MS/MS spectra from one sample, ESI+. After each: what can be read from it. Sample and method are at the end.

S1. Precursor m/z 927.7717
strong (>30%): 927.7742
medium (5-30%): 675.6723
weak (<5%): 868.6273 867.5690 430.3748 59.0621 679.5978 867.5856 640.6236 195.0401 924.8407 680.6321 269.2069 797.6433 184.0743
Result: Composition C57H103N2O7+; not identified further. Another ion of the same compound would help confirm this. Eluted at 557 s.
Annotated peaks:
  184.0743: C9H12O4+•
  195.0401: C8H7N2O4+
  640.6236: C40H82NO4+
  675.6723: C44H87N2O2+
  680.6321: C46H82NO2+
  797.6433: C49H85N2O6+
  927.7742: C57H103N2O7+ (precursor)

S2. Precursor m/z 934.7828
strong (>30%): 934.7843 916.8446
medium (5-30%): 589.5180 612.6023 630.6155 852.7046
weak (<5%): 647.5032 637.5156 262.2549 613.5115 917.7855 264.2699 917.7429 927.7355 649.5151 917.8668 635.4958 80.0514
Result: triacylglycerol; TG 57:8; C60H100O6; [M+NH4]+. Eluted at 617 s.
Annotated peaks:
  262.2549: C18H32N+
  264.2699: C18H34N+
  589.5180: C38H69O4+
  630.6155: C42H80NO2+
  637.5156: C42H69O4+
  647.5032: C43H67O4+
  649.5151: C43H69O4+
  852.7046: C54H94NO6+
  934.7843: C60H104NO6+ (precursor)

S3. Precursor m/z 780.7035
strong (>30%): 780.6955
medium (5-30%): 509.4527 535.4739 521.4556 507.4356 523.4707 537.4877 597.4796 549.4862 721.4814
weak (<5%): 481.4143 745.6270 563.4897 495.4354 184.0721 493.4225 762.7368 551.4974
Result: Formula only (level 4): ion C48H94NO6+; adduct uncertain. Eluted at 603 s.
Annotated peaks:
  184.0721: C9H12O4+•
  493.4225: C31H57O4+
  521.4556: C33H61O4+
  523.4707: C33H63O4+
  535.4739: C34H63O4+
  537.4877: C34H65O4+
  549.4862: C35H65O4+
  563.4897: C35H65NO4+•

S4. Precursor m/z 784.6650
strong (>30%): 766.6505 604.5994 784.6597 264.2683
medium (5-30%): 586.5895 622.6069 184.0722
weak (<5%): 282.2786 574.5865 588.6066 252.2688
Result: Head-group and chain ions give hexosylceramide: HexCer 18:1;O2/22:0, C46H89NO8, [M+H]+. Double-bond positions are not determined. Eluted at 477 s.
Annotated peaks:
  264.2683: C18H34N+
  586.5895: C40H76NO+
  604.5994: C40H78NO2+
  766.6505: C46H88NO7+
  784.6597: C46H90NO8+ (precursor)

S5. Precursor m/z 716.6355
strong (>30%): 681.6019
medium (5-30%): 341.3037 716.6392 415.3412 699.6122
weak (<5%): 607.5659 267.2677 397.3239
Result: Composition C42H86NO7+; not identified further. Class: Glycerolipids. Eluted at 503 s.
Annotated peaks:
  341.3037: C21H41O3+
  415.3412: C24H47O5+
  607.5659: C39H75O4+
  681.6019: C42H81O6+
  699.6122: C42H83O7+
  716.6392: C42H86NO7+ (precursor)

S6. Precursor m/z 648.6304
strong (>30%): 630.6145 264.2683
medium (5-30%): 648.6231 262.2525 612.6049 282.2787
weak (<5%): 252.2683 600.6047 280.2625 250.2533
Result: Likely formula C42H81NO3 ([M+H]+, ion C42H82NO3+). Class: Sphingolipids. Eluted at 515 s.
Annotated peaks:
  262.2525: C18H32N+
  264.2683: C18H34N+
  282.2787: C18H36NO+
  612.6049: C42H78NO+
  630.6145: C42H80NO2+
  648.6231: C42H82NO3+ (precursor)

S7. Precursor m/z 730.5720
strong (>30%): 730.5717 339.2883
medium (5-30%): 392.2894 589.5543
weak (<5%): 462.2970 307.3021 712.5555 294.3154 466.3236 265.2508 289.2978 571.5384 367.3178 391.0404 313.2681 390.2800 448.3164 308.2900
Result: Composition C41H81NO7P+; not identified further. Class: Glycerophospholipids. Eluted at 468 s.
Annotated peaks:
  339.2883: C21H39O3+
  462.2970: C23H45NO6P+
  589.5543: C39H73O3+
  730.5717: C41H81NO7P+ (precursor)

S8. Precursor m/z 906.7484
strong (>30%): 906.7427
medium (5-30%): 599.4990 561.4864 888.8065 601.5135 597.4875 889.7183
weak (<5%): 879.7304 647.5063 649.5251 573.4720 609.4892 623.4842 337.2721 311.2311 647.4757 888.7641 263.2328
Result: Formula only (level 4): ion C58H100NO6+; adduct uncertain. Eluted at 604 s.
Annotated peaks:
  337.2721: C21H37O3+
  561.4864: C36H65O4+
  573.4720: C36H63NO4+•
  597.4875: C39H65O4+
  609.4892: C40H65O4+
  647.5063: C43H67O4+
  649.5251: C39H71NO6+•
  879.7304: C56H97NO6+•

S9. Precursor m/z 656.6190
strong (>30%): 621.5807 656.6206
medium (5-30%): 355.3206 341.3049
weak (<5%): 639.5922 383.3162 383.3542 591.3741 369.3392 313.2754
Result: [M+NH4]+ of DG 18:0_19:0, C40H78O5 (rule-based lipid annotation). Branching and the place of the chain on the backbone are not determined. Eluted at 544 s.
Annotated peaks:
  341.3049: C21H41O3+
  355.3206: C22H43O3+
  621.5807: C40H77O4+
  656.6206: C40H82NO5+ (precursor)

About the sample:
Sample origin: Homo sapiens
Study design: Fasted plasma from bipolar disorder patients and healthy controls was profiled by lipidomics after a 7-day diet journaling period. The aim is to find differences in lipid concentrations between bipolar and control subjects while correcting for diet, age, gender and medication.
Material: fasted plasma
Method: positive mode QTOF
Clinical group: healthy control
Title: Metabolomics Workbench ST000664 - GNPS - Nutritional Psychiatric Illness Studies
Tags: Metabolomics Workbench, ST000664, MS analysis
